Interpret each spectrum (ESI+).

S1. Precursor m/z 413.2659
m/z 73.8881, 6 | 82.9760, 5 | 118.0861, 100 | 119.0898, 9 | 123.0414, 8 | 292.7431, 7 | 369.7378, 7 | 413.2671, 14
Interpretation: Not annotated. RT 4.6 min.

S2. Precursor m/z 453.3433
m/z 100.1121, 50 = C6H14N+ | 111.0441, 5 = C6H7O2+ | 128.0698, 6 = C6H10NO2+ | 163.9832, 5 | 182.1539, 9 = C11H20NO+ | 209.1647, 36 = C12H21N2O+ | 210.1489, 41 = C12H20NO2+ | 226.1912, 11 = C12H24N3O+ | 302.0359, 5 | 336.2265, 9 | 390.8083, 5 | 409.1956, 5 | 435.3336, 26 = C24H43N4O3+ loss of H2O | 453.3431, 100 = C24H45N4O4+ (precursor)
Interpretation: The ion is C24H45N4O4+. Class: Lactams. Confidence 1.00. RT 3.1 min.

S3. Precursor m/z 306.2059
m/z 67.0546, 3 = C5H7+ | 81.0699, 2 = C6H9+ | 85.0649, 5 = C5H9O+ | 95.0491, 1 | 121.1004, 2 = C9H13+ | 123.0438, 1 | 176.1434, 20 = C12H18N+ | 244.1113, 2 | 260.2007, 34 = C17H26NO+ loss of CH2O2 | 261.2041, 2 | 306.2060, 100 = C18H28NO3+ (precursor)
Interpretation: Likely formula C18H27NO3 ([M+H]+, ion C18H28NO3+). Confidence 0.85. RT 3.3 min.

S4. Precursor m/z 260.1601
m/z 83.0604, 39 = C4H7N2+ | 84.0446, 47 = C4H6NO+ | 84.0809, 21 = C5H10N+ | 85.0648, 44 = C5H9O+ | 86.0964, 65 = C5H12N+ | 96.0444, 30 = C5H6NO+ | 130.0495, 51 = C5H8NO3+ | 132.1020, 41 = C6H14NO2+ | 197.1285, 55 = C10H17N2O2+ loss of CH5NO2 | 214.1072, 95 = C10H16NO4+ loss of CH6N2 | 228.1340, 20 = C10H18N3O3+ loss of CH4O | 242.1502, 86 = C11H20N3O3+ loss of H2O | 243.1325, 38 | 260.1588, 100 = C11H22N3O4+ (precursor)
Interpretation: Likely formula C11H21N3O4 ([M+H]+, ion C11H22N3O4+). Class: Carboxylic acids and derivatives. Confidence 0.94. RT 0.5 min.
Ranked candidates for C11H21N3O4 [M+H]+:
  0.07 Gln-Ile, CCC(C)C(NC(=O)C(N)CCC(N)=O)C(=O)O
  0.06 Gln-Leu, CC(C)CC(NC(=O)C(N)CCC(N)=O)C(=O)O
  0.87 other

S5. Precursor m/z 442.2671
m/z 50.9674, 6 | 58.9443, 4 | 118.0859, 8 = C5H12NO2+ | 123.0414, 19 = C5H8NaO2+ | 174.1121, 13 = C8H16NO3+ | 180.8209, 6 | 184.8488, 6 | 195.9459, 7 | 327.2790, 8 = C22H35N2+ | 382.7572, 7 | 409.9320, 8 | 442.2673, 100 = C23H37N3NaO4+ (precursor)
Interpretation: Likely formula C23H37N3O4 ([M+Na]+, ion C23H37N3NaO4+). This ion alone may not settle the call. Confidence 0.92. RT 4.5 min.

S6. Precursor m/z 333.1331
m/z 123.0440, 53 = C7H7O2+ | 145.0648, 20 = C10H9O+ | 149.0597, 100 = C9H9O2+ | 159.0804, 6 = C11H11O+ | 161.0597, 14 = C10H9O2+ | 179.0699, 9 = C10H11O3+ | 187.0753, 35 = C12H11O2+ | 205.0858, 19 = C12H13O3+ | 251.1065, 6 = C17H15O2+ loss of CH6O4 | 255.1018, 9 = C16H15O3+ loss of C2H6O3 | 279.1013, 48 = C18H15O3+ loss of 3 H2O | 280.1049, 6 | 297.1121, 63 = C18H17O4+ loss of 2 H2O | 298.1153, 8
Interpretation: The ion is C18H21O6+. Confidence 1.00. RT 2.6 min.

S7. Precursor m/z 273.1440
m/z 56.0498, 4 = C3H6N+ | 70.0653, 6 = C4H8N+ | 72.0810, 4 = C4H10N+ | 80.0495, 5 = C5H6N+ | 82.0651, 4 = C5H8N+ | 84.0808, 4 = C5H10N+ | 85.0648, 4 = C5H9O+ | 86.0963, 3 = C5H12N+ | 116.0704, 4 = C5H10NO2+ | 209.1275, 15 = C11H17N2O2+ loss of CH2O2 + H2O | 210.1116, 3 = C11H16NO3+ loss of CH5NO2 | 227.1388, 37 = C11H19N2O3+ loss of CH2O2 | 255.1349, 4 | 273.1443, 100 = C12H21N2O5+ (precursor)
Interpretation: The ion is C12H21N2O5+. Class: Carboxylic acids and derivatives. Confidence 0.99. RT 0.5 min.

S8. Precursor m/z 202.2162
m/z 57.0703, 11 = C4H9+ | 62.0606, 9 = C2H8NO+ | 148.9594, 6 | 161.0595, 9 | 202.2162, 100 = C12H28NO+ (precursor)
Interpretation: The ion is C12H28NO+. Confidence 0.98. RT 4.3 min.
Ranked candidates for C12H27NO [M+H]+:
  0.07 2-(8-methylnonoxy)ethanamine, CC(C)CCCCCCCOCCN
  0.04 2-(7-methylnonoxy)ethanamine, CCC(C)CCCCCCOCCN
  0.89 other

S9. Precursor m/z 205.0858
m/z 145.0647, 100 = C10H9O+ loss of C2H4O2 | 146.0684, 4 | 159.0804, 24 = C11H11O+ loss of CH2O2 | 187.0753, 48 = C12H11O2+ loss of H2O | 205.0858, 19 = C12H13O3+ (precursor)
Interpretation: The ion is C12H13O3+. Confidence 1.00. RT 3.1 min.

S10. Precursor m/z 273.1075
m/z 69.9556, 4 | 72.0810, 6 = C4H10N+ | 84.0808, 7 = C5H10N+ | 86.0965, 12 = C5H12N+ | 153.0657, 61 = C7H9N2O2+ | 171.0761, 100 = C7H11N2O3+ | 209.1276, 6 | 217.8057, 5 | 227.1032, 24 = C10H15N2O4+ loss of CH2O2 | 227.1393, 6 | 230.0251, 4 | 273.1092, 15 = C11H17N2O6+ (precursor)
Interpretation: Likely formula C11H16N2O6 ([M+H]+, ion C11H17N2O6+). Confidence 0.95. RT 0.6 min.

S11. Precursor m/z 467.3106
m/z 76.0393, 37 = C2H6NO2+ | 81.0700, 6 = C6H9+ | 84.0444, 26 = C4H6NO+ | 95.0854, 10 = C7H11+ | 114.0546, 7 = C5H8NO2+ | 130.0497, 100 = C5H8NO3+ | 141.0655, 7 = C6H9N2O2+ | 142.0496, 70 = C6H8NO3+ | 159.0761, 8 = C6H11N2O3+ | 187.0708, 38 = C7H11N2O4+ | 188.0553, 28 = C7H10NO5+ | 205.0814, 69 = C7H13N2O5+ | 263.2357, 5 | 283.2281, 6
Interpretation: Likely formula C25H42N2O6 ([M+H]+, ion C25H43N2O6+). Class: Carboxylic acids and derivatives. Confidence 0.93. RT 5.4 min.

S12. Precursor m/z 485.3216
m/z 76.0395, 36 = C2H6NO2+ | 84.0444, 49 = C4H6NO+ | 95.0856, 12 = C7H11+ | 97.1011, 12 = C7H13+ | 102.0550, 23 = C4H8NO2+ | 130.0497, 76 = C5H8NO3+ | 141.0658, 17 = C6H9N2O2+ | 141.1272, 14 = C9H17O+ | 142.0498, 88 = C6H8NO3+ | 187.0710, 50 = C7H11N2O4+ | 188.0552, 28 = C7H10NO5+ | 205.0816, 100 = C7H13N2O5+ | 298.2741, 16 = C18H36NO2+ | 299.2581, 26 = C18H35O3+
Interpretation: Likely formula C25H44N2O7 ([M+H]+, ion C25H45N2O7+). Class: Carboxylic acids and derivatives. Confidence 0.97. RT 5.8 min.

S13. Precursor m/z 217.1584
m/z 87.0687, 7 | 91.0540, 8 = C7H7+ | 119.0855, 9 = C9H11+ loss of C6H10O | 147.1161, 9 = C11H15+ loss of C4H6O | 157.1008, 12 = C12H13+ loss of C3H8O | 158.8421, 7 | 159.1174, 10 = C12H15+ loss of C3H6O | 171.1157, 14 = C13H15+ loss of C2H6O | 217.1583, 100 = C15H21O+ (precursor)
Interpretation: The ion is C15H21O+. Confidence 0.95. RT 4.6 min.
Ranked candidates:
  0.09 4,4,7,11-tetramethylcycloundeca-2,5,6,10-tetraen-1-one, CC1=C=CC(C)(C)C=CC(=O)C(C)=CCC1 as [M+H]+
  0.04 Alternaterpenoid A, CC1=CC(=O)C2(C)CCCC(C)(CO)C23CC13 as [M+H-H2O]+
  0.87 other

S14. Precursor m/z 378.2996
m/z 62.0137, 7 | 107.0490, 100 = C7H7O+ | 131.0925, 7 | 133.0648, 24 = C9H9O+ | 141.1732, 7 | 144.1006, 8 | 150.0914, 9 = C9H12NO+ | 168.1019, 57 = C9H14NO2+
Interpretation: The ion is C23H40NO3+. Class: Benzene and substituted derivatives. Confidence 1.00. RT 6.6 min.

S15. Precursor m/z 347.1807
m/z 72.0809, 11 = C4H10N+ | 84.0808, 8 = C5H10N+ | 86.0965, 11 = C5H12N+ | 116.0704, 13 = C5H10NO2+ | 150.0912, 31 = C9H12NO+ | 152.1070, 7 = C9H14NO+ | 168.1016, 11 = C9H14NO2+ | 186.1123, 100 = C9H16NO3+ | 204.1231, 13 = C9H18NO4+ | 293.1498, 47 = C15H21N2O4+ loss of 3 H2O | 293.1830, 7 | 294.1537, 7 | 311.1596, 35 = C15H23N2O5+ loss of 2 H2O | 329.1703, 17 = C15H25N2O6+ loss of H2O
Interpretation: Likely formula C15H26N2O7 ([M+H]+, ion C15H27N2O7+). Class: Carboxylic acids and derivatives. Confidence 0.75. RT 0.6 min.

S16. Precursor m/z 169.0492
m/z 55.0182, 17 = C3H3O+ | 67.0544, 20 = C5H7+ | 69.0701, 50 = C5H9+ loss of C3O4 | 95.0490, 53 = C6H7O+ loss of C2H2O3 | 97.0647, 100 = C6H9O+ loss of C2O3 | 109.0647, 18 | 122.0597, 12 | 123.0437, 22 = C7H7O2+ loss of CH2O2 | 123.0804, 13 | 124.0754, 18 | 126.0911, 12 | 140.0707, 15 | 141.0542, 40 = C7H9O3+ loss of CO | 152.0701, 15
Interpretation: Formula only (level 4): ion C8H9O4+; adduct uncertain. RT 0.6 min.

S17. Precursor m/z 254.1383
m/z 57.0704, 3 = C4H9+ | 67.0545, 5 = C5H7+ | 70.0655, 4 = C4H8N+ | 85.0648, 24 = C5H9O+ | 102.0546, 4 = C4H8NO2+ | 123.0914, 5 | 124.0757, 38 = C7H10NO+ | 137.0456, 12 | 138.0186, 7 = C6H4NO3+ | 208.0949, 4 | 208.1333, 22 = C12H18NO2+ loss of CH2O2 | 236.0908, 5 | 237.1229, 11 | 254.1384, 100 = C13H20NO4+ (precursor)
Interpretation: The ion is C13H20NO4+. Confidence 0.99. RT 0.5 min.

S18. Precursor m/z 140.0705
m/z 69.0701, 3 | 70.0654, 10 = C4H8N+ loss of C3H2O2 | 74.0967, 3 | 80.9451, 4 | 95.0489, 4 = C6H7O+ loss of CH3NO | 98.0600, 100 = C5H8NO+ loss of C2H2O | 98.9841, 39 | 99.0633, 4 | 112.0757, 4 = C6H10NO+ loss of CO | 116.9653, 25 | 116.9723, 7 | 122.0598, 7 = C7H8NO+ loss of H2O | 140.0702, 35 = C7H10NO2+ (precursor)
Interpretation: The ion is C7H10NO2+. Confidence 1.00. RT 0.6 min.

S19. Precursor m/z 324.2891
m/z 62.0604, 100 = C2H8NO+ | 81.0700, 11 = C6H9+ | 95.0856, 9 = C7H11+ | 123.0412, 10 | 179.1774, 8 | 181.0839, 7 | 209.0756, 6 | 237.1102, 11 | 306.2800, 7 | 324.2899, 14 = C20H38NO2+ (precursor)
Interpretation: N-acylethanolamine; NAE 18:2; C20H37NO2; [M+H]+. The chain is known only by its carbons and double bonds. RT 6.9 min.

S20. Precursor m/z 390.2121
m/z 84.0811, 3 | 85.0649, 14 = C5H9O+ | 88.0391, 6 = C3H6NO2+ | 112.0757, 29 = C6H10NO+ | 114.0912, 4 | 140.0704, 7 = C7H10NO2+ | 158.0811, 55 = C7H12NO3+ | 186.0771, 4 | 204.0866, 100 = C8H14NO5+ | 205.0895, 5 | 344.2095, 3 | 390.2116, 22 = C18H32NO8+ (precursor)
Interpretation: The ion is C18H32NO8+. Class: Carboxylic acids and derivatives. Confidence 0.99. RT 2.5 min.

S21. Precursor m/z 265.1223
m/z 107.0491, 100 = C7H7O+ | 121.0648, 23 = C8H9O+ | 133.0647, 40 = C9H9O+ | 145.0648, 7 = C10H9O+ | 157.0646, 5 = C11H9O+ | 171.0805, 13 = C12H11O+ loss of C6H6O | 210.0667, 5 | 219.0807, 6 = C16H11O+ loss of C2H6O | 223.0759, 5 = C15H11O2+ loss of C3H6 | 236.0830, 7 | 237.0914, 9 = C16H13O2+ loss of C2H4 | 250.0981, 5 | 265.1207, 53 = C18H17O2+ (precursor)
Interpretation: The ion is C18H17O2+. Confidence 1.00. RT 3.1 min.

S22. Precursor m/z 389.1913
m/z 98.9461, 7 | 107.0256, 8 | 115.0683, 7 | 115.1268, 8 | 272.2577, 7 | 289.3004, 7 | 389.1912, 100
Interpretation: No annotation. RT 3.5 min.

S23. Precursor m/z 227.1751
m/z 86.0964, 7 = C5H12N+ | 90.9765, 15 | 97.0154, 4 | 100.1120, 100 = C6H14N+ | 128.8579, 4 | 203.9381, 5 | 209.1647, 20 = C12H21N2O+ loss of H2O | 227.1755, 27 = C12H23N2O2+ (precursor)
Interpretation: The ion is C12H23N2O2+. Confidence 1.00. RT 1.2 min.

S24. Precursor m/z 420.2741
m/z 60.0492, 3 | 188.0097, 3 | 208.0213, 3 | 290.2119, 4 = C18H28NO2+ | 374.2690, 24 = C23H36NO3+ loss of CH2O2 | 384.2544, 4 | 420.2744, 100 = C24H38NO5+ (precursor)
Interpretation: The ion is C24H38NO5+. Confidence 1.00. RT 4.1 min.
Ranked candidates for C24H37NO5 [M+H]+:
  0.18 Aspochalasin E, CC1=CC2C=C(C)C(C)C3C(CC(C)C)NC(=O)C23C(=O)CC(O)C(O)C(O)CC1
  0.82 other

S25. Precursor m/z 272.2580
m/z 57.0702, 11 = C4H9+ | 62.0604, 100 = C2H8NO+ | 69.0699, 4 = C5H9+ | 71.0858, 7 = C5H11+ | 95.0864, 4 = C7H11+ | 255.2323, 10 | 272.2586, 17 = C16H34NO2+ (precursor)
Interpretation: C16H33NO2, seen as [M+H]+. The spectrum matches Myristoyl Ethanolamide, CCCCCCCCCCCCCC(=O)NCCO (MSI level 2). Shorthand NAE 14:0. The spectrum does not place double bonds or branches. Compound class: Organic nitrogen compounds / Organonitrogen compounds. RT 6.4 min.

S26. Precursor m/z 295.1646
m/z 70.0654, 3 = C4H8N+ | 84.0807, 4 = C5H10N+ | 85.0648, 5 = C5H9O+ | 120.0806, 13 = C8H10N+ | 123.0785, 3 | 128.0708, 3 = C6H10NO2+ | 150.0914, 12 = C9H12NO+ | 165.0896, 3 | 165.1021, 15 = C9H13N2O+ | 249.1231, 3 = C13H17N2O3+ loss of C2H6O | 249.1327, 3 | 249.1594, 35 = C14H21N2O2+ loss of CH2O2 | 277.1198, 3 | 295.1652, 100 = C15H23N2O4+ (precursor)
Interpretation: Likely formula C15H22N2O4 ([M+H]+, ion C15H23N2O4+). Class: Carboxylic acids and derivatives. Confidence 0.77. RT 0.6 min.
Ranked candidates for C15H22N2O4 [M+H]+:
  0.15 CC(C)C(NC(=O)C(O)C(N)Cc1ccccc1)C(=O)O
  0.04 CC(O)C(C)C(N)C(=O)NC(Cc1ccccc1)C(=O)O
  0.81 other

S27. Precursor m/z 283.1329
m/z 107.0491, 100 = C7H7O+ | 121.0647, 22 = C8H9O+ | 133.0652, 8 = C9H9O+ | 145.0649, 36 = C10H9O+ | 147.0805, 8 = C10H11O+ | 159.0807, 9 = C11H11O+ | 171.0802, 14 = C12H11O+ | 219.0800, 10 = C16H11O+ loss of C2H8O2 | 237.0911, 45 = C16H13O2+ loss of C2H6O | 250.1001, 8 | 261.0421, 26 | 265.0870, 16 | 265.1219, 27 = C18H17O2+ loss of H2O | 280.9792, 7
Interpretation: Likely formula C18H18O3 ([M+H]+, ion C18H19O3+). Confidence 0.76. RT 3.1 min.
Ranked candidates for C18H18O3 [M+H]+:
  0.06 Oc1ccc(C2Cc3ccc(O)cc3C3COCC23)cc1
  0.05 Oc1ccc(C2Oc3ccc(O)cc3C3CCCC32)cc1
  0.89 other

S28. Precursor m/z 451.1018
m/z 64.8873, 5 | 81.0449, 5 | 123.0439, 57 = C7H7O2+ | 141.8731, 8 | 311.0544, 100 = C17H11O6+ | 312.0567, 11 | 323.0545, 13 = C18H11O6+ | 433.0929, 35 | 451.1015, 27 = C24H19O9+ (precursor)
Interpretation: Likely formula C24H18O9 ([M+H]+, ion C24H19O9+). Confidence 0.97. RT 3.3 min.

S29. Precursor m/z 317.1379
m/z 105.0698, 4 = C8H9+ | 107.0491, 78 = C7H7O+ | 133.0646, 100 = C9H9O+ | 134.0682, 4 | 145.0647, 25 = C10H9O+ | 159.0798, 6 = C11H11O+ | 161.0595, 20 = C10H9O2+ | 179.0701, 8 = C10H11O3+ | 187.0751, 42 = C12H11O2+ | 205.0857, 12 = C12H13O3+ | 239.1066, 10 = C16H15O2+ loss of C2H6O3 | 263.1066, 29 = C18H15O2+ loss of 3 H2O | 281.1170, 72 = C18H17O3+ loss of 2 H2O | 282.1200, 9
Interpretation: Likely formula C18H20O5 ([M+H]+, ion C18H21O5+). Confidence 0.98. RT 3.2 min.

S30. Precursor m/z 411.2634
m/z 91.0542, 28 = C7H7+ | 93.9871, 3 | 117.0698, 42 = C9H9+ | 120.0807, 100 = C8H10N+ | 121.0843, 5 | 134.0961, 7 = C9H12N+ | 152.1069, 84 = C9H14NO+ | 153.1100, 5 | 162.0909, 8 = C10H12NO+ | 232.1691, 8 = C15H22NO+ | 234.0490, 4 | 281.1625, 6 | 329.7250, 3 | 393.2500, 16
Interpretation: Likely formula C25H34N2O3 ([M+H]+, ion C25H35N2O3+). Class: Carboxylic acids and derivatives. Confidence 0.99. RT 5.5 min.
Ranked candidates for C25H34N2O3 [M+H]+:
  0.18 CCCCCCC(=O)NC(Cc1ccccc1)C(=O)NC(CO)Cc1ccccc1 (in silico)
  0.82 other

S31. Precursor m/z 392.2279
m/z 70.0654, 7 = C4H8N+ | 85.0649, 16 = C5H9O+ | 149.0226, 8 = C8H5O3+ | 154.0861, 6 = C8H12NO2+ | 165.9842, 5 | 218.1017, 7 = C9H16NO5+ | 268.1900, 25 = C15H26NO3+ | 314.1961, 15 = C16H28NO5+ loss of C2H6O3 | 332.2061, 46 = C16H30NO6+ loss of C2H4O2 | 333.2094, 12 | 356.2067, 10 = C18H30NO6+ loss of 2 H2O | 374.2168, 9 = C18H32NO7+ loss of H2O | 377.7226, 7 | 392.2278, 100 = C18H34NO8+ (precursor)
Interpretation: The ion is C18H34NO8+. Confidence 0.95. RT 2.5 min.

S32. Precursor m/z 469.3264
m/z 76.0395, 28 = C2H6NO2+ | 84.0444, 22 = C4H6NO+ | 95.0854, 4 = C7H11+ | 102.0548, 5 = C4H8NO2+ | 114.0547, 7 = C5H8NO2+ | 121.1011, 4 = C9H13+ | 130.0497, 100 = C5H8NO3+ | 141.0655, 9 = C6H9N2O2+ | 142.0497, 61 = C6H8NO3+ | 159.0764, 4 = C6H11N2O3+ | 187.0711, 36 = C7H11N2O4+ | 188.0550, 17 = C7H10NO5+ | 205.0817, 60 = C7H13N2O5+ | 265.2535, 5
Interpretation: Likely formula C25H44N2O6 ([M+H]+, ion C25H45N2O6+). Class: Carboxylic acids and derivatives. Confidence 0.97. RT 5.7 min.

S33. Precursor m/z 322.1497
m/z 70.0654, 12 = C4H8N+ | 81.0335, 11 = C5H5O+ | 86.0965, 42 = C5H12N+ | 111.0439, 17 = C6H7O2+ | 164.1070, 11 = C10H14NO+ | 210.1119, 15 = C11H16NO3+ | 240.1220, 25 = C12H18NO4+ loss of CH6O4 | 258.1333, 100 = C12H20NO5+ loss of CH2O2 + H2O | 259.1357, 11 | 267.1341, 12 | 276.1447, 45 = C12H22NO6+ loss of CH2O2 | 286.1285, 79 = C13H20NO6+ loss of 2 H2O | 304.1383, 96 = C13H22NO7+ loss of H2O | 322.1476, 28 = C13H24NO8+ (precursor)
Interpretation: Likely formula C13H23NO8 ([M+H]+, ion C13H24NO8+). Class: Carboxylic acids and derivatives. Confidence 0.98. RT 0.5 min.

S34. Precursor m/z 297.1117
m/z 105.0699, 4 = C8H9+ | 107.0489, 6 = C7H7O+ | 123.0439, 4 = C7H7O2+ | 133.0646, 100 = C9H9O+ | 134.0681, 5 | 149.0596, 11 = C9H9O2+ | 165.0545, 12 = C9H9O3+ | 271.0637, 4 | 279.1008, 8 = C18H15O3+ loss of H2O | 289.0723, 3 | 297.1113, 29 = C18H17O4+ (precursor)
Interpretation: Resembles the [M+H-H2O]+ spectrum of Enterolactone (O=C1OCC(Cc2cccc(O)c2)C1Cc1cccc(O)c1, m/z 281.1172); the precursor differs by +O. That gives C18H17O4+. Suggests an extra oxygen (hydroxylated or oxidized form). The link is tentative. RT 3.6 min.

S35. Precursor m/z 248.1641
m/z 79.0544, 3 = C6H7+ | 98.9380, 3 | 105.0706, 3 = C8H9+ | 123.0440, 15 = C7H7O2+ | 124.0867, 4 | 126.0911, 6 = C7H12NO+ | 185.1309, 6 | 199.8425, 3 | 248.1644, 100 = C15H22NO2+ (precursor)
Interpretation: The ion is C15H22NO2+. Confidence 0.95. RT 3.3 min.
Ranked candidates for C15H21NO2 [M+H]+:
  0.11 CCCN1CCCC2c3cc(O)ccc3OCC21
  0.89 other

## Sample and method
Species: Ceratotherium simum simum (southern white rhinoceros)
MS platform: Q Exactive
Sample metadata: setting: zoo; latitude and longitude as deposited: 32.88 N, 117.23 W; extract: methanol-water (1:1); health: healthy; method: C18 reverse phase, positive ESI, Q Exactive; sex: female; material: feces
Title: SD Zoo - Rhino fecal samples 2019
MassIVE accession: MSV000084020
